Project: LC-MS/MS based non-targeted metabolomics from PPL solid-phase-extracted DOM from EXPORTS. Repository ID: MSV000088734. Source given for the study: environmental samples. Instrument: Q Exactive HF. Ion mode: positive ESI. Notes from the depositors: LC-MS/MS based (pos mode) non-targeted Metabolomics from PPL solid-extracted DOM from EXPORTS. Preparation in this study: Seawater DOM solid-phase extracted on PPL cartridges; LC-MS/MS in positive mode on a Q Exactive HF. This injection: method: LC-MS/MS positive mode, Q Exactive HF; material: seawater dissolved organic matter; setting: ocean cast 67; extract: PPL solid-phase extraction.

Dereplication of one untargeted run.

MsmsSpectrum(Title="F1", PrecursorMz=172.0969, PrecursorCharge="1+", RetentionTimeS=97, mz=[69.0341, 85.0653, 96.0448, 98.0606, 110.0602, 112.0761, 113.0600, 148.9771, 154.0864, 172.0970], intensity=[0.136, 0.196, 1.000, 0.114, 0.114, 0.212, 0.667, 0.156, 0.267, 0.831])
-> Composition C8H14NO3+; not identified further.
Peak assignments: 172.0970 precursor; 154.0864 C8H12NO2+ (H2O lost); 113.0600 C6H9O2+ (C2H5NO lost); 112.0761 C6H10NO+ (C2H4O2 lost); 110.0602 C6H8NO+ (C2H6O2 lost); 98.0606 C5H8NO+ (C3H6O2 lost); 96.0448 C5H6NO+ (C3H8O2 lost); 85.0653 C5H9O+ (C3H5NO2 lost); 69.0341 C4H5O+

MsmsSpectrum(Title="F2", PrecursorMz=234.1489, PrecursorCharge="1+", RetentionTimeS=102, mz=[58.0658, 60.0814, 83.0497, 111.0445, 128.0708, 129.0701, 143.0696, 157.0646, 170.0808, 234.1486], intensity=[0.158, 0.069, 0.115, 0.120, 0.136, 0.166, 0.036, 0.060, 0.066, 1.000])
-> Composition C14H20NO2+; not identified further.
Peak assignments: 234.1486 precursor; 157.0646 C11H9O+ (C3H11NO lost); 129.0701 C10H9+; 128.0708 C6H10NO2+; 111.0445 C6H7O2+; 83.0497 C5H7O+; 60.0814 C3H10N+; 58.0658 C3H8N+

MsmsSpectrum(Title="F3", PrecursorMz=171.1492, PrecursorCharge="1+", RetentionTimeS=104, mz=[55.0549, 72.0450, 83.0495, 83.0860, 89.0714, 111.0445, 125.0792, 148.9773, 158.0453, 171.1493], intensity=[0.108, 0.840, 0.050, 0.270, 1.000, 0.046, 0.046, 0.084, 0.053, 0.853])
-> C9H19N2O+; most likely C9H18N2O as [M+H]+. No structure assigned.
Structure candidates for C9H18N2O [M+H]+, most likely first: 3-Cyclohexyl-1,1-dimethylurea, CN(C)C(=O)NC1CCCCC1 43%; other 57%
Peak assignments: 171.1493 precursor; 89.0714 C3H9N2O+ (C6H10 lost); 83.0860 C6H11+ (C3H8N2O lost); 83.0495 C5H7O+ (C4H12N2 lost); 72.0450 C3H6NO+ (C6H13N lost); 55.0549 C4H7+

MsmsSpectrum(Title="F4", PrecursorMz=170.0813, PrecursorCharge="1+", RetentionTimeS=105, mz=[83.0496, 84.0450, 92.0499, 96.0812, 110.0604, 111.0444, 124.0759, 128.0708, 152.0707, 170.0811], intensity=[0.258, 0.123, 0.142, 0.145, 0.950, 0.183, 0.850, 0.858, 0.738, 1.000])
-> Composition C8H12NO3+; not identified further.
Peak assignments: 170.0811 precursor; 152.0707 C8H10NO2+ (H2O lost); 128.0708 C6H10NO2+ (C2H2O lost); 124.0759 C7H10NO+ (CH2O2 lost); 111.0444 C6H7O2+ (C2H5NO lost); 110.0604 C6H8NO+ (C2H4O2 lost); 96.0812 C6H10N+ (C2H2O3 lost); 92.0499 C6H6N+ (C2H6O3 lost); 84.0450 C4H6NO+ (C4H6O2 lost); 83.0496 C5H7O+ (C3H5NO2 lost)

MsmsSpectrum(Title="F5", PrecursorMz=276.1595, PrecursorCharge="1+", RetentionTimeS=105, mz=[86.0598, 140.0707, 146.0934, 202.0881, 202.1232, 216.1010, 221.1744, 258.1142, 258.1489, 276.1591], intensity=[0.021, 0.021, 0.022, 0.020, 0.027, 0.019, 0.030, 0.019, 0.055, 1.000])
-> Composition C16H22NO3+; not identified further.
Structure candidates for C16H21NO3 [M+H]+, most likely first: Annotine, CC12CC34C5CCCN3CC=CC4(O)C1CC5OC2=O 26%; CCCN1CCCc2ccc(C(=O)CCC(=O)O)cc21 5%; 7-(diethylamino)-4-(3-hydroxypropyl)chromen-2-one, CCN(CC)c1ccc2c(CCCO)cc(=O)oc2c1 3%; other 66%
Peak assignments: 276.1591 precursor; 258.1489 C16H20NO2+ (H2O lost); 202.1232 C13H16NO+ (C3H6O2 lost); 140.0707 C7H10NO2+; 86.0598 C4H8NO+

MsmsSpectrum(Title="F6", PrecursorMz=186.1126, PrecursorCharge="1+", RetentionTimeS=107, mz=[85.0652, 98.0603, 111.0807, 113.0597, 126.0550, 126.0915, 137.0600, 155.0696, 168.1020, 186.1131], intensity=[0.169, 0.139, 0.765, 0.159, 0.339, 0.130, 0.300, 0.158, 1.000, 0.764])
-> Composition C9H16NO3+; not identified further.
Peak assignments: 186.1131 precursor; 168.1020 C9H14NO2+ (H2O lost); 137.0600 C8H9O2+ (CH7NO lost); 126.0915 C7H12NO+ (C2H4O2 lost); 126.0550 C6H8NO2+ (C3H8O lost); 113.0597 C6H9O2+ (C3H7NO lost); 111.0807 C7H11O+ (C2H5NO2 lost); 98.0603 C5H8NO+ (C4H8O2 lost); 85.0652 C5H9O+

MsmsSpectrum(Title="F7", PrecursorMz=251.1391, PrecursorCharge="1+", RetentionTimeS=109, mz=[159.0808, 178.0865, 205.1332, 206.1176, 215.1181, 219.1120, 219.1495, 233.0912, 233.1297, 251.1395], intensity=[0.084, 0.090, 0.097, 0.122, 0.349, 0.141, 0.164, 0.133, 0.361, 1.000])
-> Composition C13H19N2O3+; not identified further.
Structure candidates for C13H18N2O3 [M+H]+, most likely first: Cladosin C (major tautomer), CC(C)=C1NC(=O)C(C(=N)C=CCC(C)O)=C1O 10%; other 90%
Peak assignments: 251.1395 precursor; 233.1297 C13H17N2O2+ (H2O lost); 215.1181 C13H15N2O+ (2 H2O lost); 206.1176 C12H16NO2+ (CH3NO lost); 178.0865 C10H12NO2+ (C3H7NO lost); 159.0808 C11H11O+ (C2H8N2O2 lost)

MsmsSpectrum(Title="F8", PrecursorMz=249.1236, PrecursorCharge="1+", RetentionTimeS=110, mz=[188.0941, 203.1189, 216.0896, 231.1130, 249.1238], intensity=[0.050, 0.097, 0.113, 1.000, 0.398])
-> Composition C13H17N2O3+; not identified further.
Peak assignments: 249.1238 precursor; 231.1130 C13H15N2O2+ (H2O lost); 216.0896 C12H12N2O2+•; 203.1189 C12H15N2O+ (CH2O2 lost)

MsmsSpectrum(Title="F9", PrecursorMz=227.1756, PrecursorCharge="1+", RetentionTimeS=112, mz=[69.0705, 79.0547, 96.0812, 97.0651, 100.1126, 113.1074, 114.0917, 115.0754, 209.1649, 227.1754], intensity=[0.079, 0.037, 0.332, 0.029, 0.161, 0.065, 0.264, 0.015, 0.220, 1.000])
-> Composition C12H23N2O2+; not identified further.
Peak assignments: 227.1754 precursor; 209.1649 C12H21N2O+ (H2O lost); 115.0754 C6H11O2+; 114.0917 C6H12NO+; 113.1074 C6H13N2+; 100.1126 C6H14N+; 97.0651 C6H9O+; 96.0812 C6H10N+; 79.0547 C6H7+; 69.0705 C5H9+

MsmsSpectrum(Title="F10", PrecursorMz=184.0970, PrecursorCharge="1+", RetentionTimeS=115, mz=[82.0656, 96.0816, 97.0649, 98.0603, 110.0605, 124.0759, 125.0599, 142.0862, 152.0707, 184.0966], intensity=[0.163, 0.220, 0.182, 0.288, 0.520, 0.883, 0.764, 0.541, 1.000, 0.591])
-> Composition C9H14NO3+; not identified further.
Peak assignments: 184.0966 precursor; 152.0707 C8H10NO2+ (CH4O lost); 142.0862 C7H12NO2+ (C2H2O lost); 125.0599 C7H9O2+ (C2H5NO lost); 124.0759 C7H10NO+ (C2H4O2 lost); 110.0605 C6H8NO+ (C3H6O2 lost); 98.0603 C5H8NO+ (C4H6O2 lost); 97.0649 C6H9O+ (C3H5NO2 lost); 96.0816 C6H10N+ (C3H4O3 lost); 82.0656 C5H8N+

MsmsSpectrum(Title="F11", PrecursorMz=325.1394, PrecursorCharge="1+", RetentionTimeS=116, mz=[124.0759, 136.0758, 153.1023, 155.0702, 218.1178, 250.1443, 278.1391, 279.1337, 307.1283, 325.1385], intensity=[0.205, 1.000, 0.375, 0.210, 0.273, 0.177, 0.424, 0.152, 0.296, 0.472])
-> Composition C15H21N2O6+; not identified further.
Peak assignments: 325.1385 precursor; 250.1443 C14H20NO3+ (CHNO3 lost); 218.1178 C13H16NO2+; 155.0702 C8H11O3+; 153.1023 C8H13N2O+; 136.0758 C8H10NO+; 124.0759 C7H10NO+

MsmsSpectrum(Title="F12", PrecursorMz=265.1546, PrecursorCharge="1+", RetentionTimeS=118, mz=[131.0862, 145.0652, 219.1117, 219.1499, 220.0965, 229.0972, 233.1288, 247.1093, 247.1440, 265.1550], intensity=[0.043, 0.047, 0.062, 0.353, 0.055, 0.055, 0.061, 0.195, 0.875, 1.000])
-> Composition C14H21N2O3+; not identified further.
Peak assignments: 265.1550 precursor; 247.1440 C14H19N2O2+ (H2O lost); 233.1288 C13H17N2O2+ (CH4O lost); 219.1499 C13H19N2O+ (CH2O2 lost); 145.0652 C10H9O+; 131.0862 C10H11+

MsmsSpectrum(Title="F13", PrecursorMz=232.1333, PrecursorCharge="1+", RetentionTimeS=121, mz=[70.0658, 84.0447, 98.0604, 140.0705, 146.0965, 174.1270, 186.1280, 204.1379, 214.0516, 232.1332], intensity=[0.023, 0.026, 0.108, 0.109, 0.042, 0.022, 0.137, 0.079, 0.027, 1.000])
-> Composition C14H18NO2+; not identified further.
Peak assignments: 232.1332 precursor; 186.1280 C13H16N+ (CH2O2 lost); 146.0965 C10H12N+ (C4H6O2 lost); 140.0705 C7H10NO2+ (C7H8 lost); 98.0604 C5H8NO+; 84.0447 C4H6NO+; 70.0658 C4H8N+

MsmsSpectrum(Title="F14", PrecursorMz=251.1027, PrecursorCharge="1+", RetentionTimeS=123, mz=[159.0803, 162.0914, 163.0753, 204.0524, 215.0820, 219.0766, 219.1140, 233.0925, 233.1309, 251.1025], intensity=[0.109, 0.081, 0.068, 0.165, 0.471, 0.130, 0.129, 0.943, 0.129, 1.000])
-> Composition C12H15N2O4+; not identified further.
Peak assignments: 251.1025 precursor; 233.0925 C12H13N2O3+ (H2O lost); 219.0766 C11H11N2O3+ (CH4O lost); 215.0820 C12H11N2O2+ (2 H2O lost); 163.0753 C10H11O2+ (C2H4N2O2 lost); 162.0914 C10H12NO+ (C2H3NO3 lost); 159.0803 C11H11O+ (CH4N2O3 lost)

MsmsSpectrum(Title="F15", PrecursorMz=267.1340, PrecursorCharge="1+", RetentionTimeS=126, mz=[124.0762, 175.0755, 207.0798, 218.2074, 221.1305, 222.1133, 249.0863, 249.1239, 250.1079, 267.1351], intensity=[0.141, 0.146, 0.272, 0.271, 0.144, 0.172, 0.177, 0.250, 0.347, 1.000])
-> Composition C13H19N2O4+; not identified further.
Peak assignments: 267.1351 precursor; 250.1079 C13H16NO4+ (NH3 lost); 249.1239 C13H17N2O3+ (H2O lost); 222.1133 C12H16NO3+ (CH3NO lost); 175.0755 C11H11O2+ (C2H8N2O2 lost); 124.0762 C7H10NO+

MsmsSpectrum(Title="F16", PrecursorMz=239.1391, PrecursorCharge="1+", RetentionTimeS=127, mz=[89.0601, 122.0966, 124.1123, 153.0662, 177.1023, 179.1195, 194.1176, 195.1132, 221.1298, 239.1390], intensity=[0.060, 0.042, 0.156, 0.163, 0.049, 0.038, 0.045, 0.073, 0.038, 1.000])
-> Composition C12H19N2O3+; not identified further.
Peak assignments: 239.1390 precursor; 221.1298 C12H17N2O2+ (H2O lost); 195.1132 C10H15N2O2+ (C2H4O lost); 194.1176 C11H16NO2+ (CH3NO lost); 179.1195 C10H15N2O+ (C2H4O2 lost); 177.1023 C10H13N2O+ (C2H6O2 lost); 153.0662 C7H9N2O2+ (C5H10O lost); 124.1123 C8H14N+; 122.0966 C8H12N+

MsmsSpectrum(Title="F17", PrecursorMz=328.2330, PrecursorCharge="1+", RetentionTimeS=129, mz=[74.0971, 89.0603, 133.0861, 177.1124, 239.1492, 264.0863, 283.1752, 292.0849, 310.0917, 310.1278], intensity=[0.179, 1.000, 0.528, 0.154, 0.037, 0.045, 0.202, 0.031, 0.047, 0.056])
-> C14H34NO7+; most likely C14H30O7 as [M+NH4]+. No structure assigned. Likely class: Organooxygen compounds.
Structure candidates for C14H30O7 [M+NH4]+, most likely first: CCOCCOCCOCCOCCOCCOCCO 48%; CCC(O)COCCOCCOCCOCCOCCO 3%; other 49%
Peak assignments: 283.1752 C12H27O7+ (C2H7N lost); 177.1124 C8H17O4+; 133.0861 C6H13O3+; 89.0603 C4H9O2+

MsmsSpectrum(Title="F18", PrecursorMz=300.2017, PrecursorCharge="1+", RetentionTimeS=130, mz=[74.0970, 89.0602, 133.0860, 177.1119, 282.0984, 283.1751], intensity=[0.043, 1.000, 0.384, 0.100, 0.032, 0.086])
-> C12H26O7, seen as [M+NH4]+; assigned to Hexaethylene glycol, OCCOCCOCCOCCOCCOCCO.
Structure candidates for C12H26O7 [M+NH4]+, most likely first: Hexaethylene glycol, OCCOCCOCCOCCOCCOCCO 93%; other 7%
Peak assignments: 133.0860 C6H13O3+ (*CCOCCOCCO); 89.0602 C4H9O2+ (*CCOCCO)

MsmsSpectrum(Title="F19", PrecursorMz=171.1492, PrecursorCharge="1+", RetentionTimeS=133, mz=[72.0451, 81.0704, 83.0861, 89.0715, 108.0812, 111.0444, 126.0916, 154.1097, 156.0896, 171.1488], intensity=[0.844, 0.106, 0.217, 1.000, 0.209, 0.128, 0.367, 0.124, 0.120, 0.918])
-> C9H19N2O+; most likely C9H18N2O as [M+H]+. No structure assigned.
Peak assignments: 171.1488 precursor; 126.0916 C7H12NO+ (C2H7N lost); 108.0812 C7H10N+ (C2H9NO lost); 89.0715 C3H9N2O+ (C6H10 lost); 83.0861 C6H11+ (C3H8N2O lost); 81.0704 C6H9+ (C3H10N2O lost); 72.0451 C3H6NO+ (C6H13N lost)

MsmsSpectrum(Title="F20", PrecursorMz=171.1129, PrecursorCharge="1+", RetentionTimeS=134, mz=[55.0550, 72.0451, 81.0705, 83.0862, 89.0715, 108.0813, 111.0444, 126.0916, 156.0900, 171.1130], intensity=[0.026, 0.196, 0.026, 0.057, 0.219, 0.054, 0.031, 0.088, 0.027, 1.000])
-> Composition C8H15N2O2+; not identified further.
Peak assignments: 171.1130 precursor; 126.0916 C7H12NO+ (CH3NO lost); 111.0444 C6H7O2+ (C2H8N2 lost); 108.0813 C7H10N+ (CH5NO2 lost); 89.0715 C3H9N2O+ (C5H6O lost); 83.0862 C6H11+ (C2H4N2O2 lost); 81.0705 C6H9+ (C2H6N2O2 lost); 72.0451 C3H6NO+ (C5H9NO lost); 55.0550 C4H7+
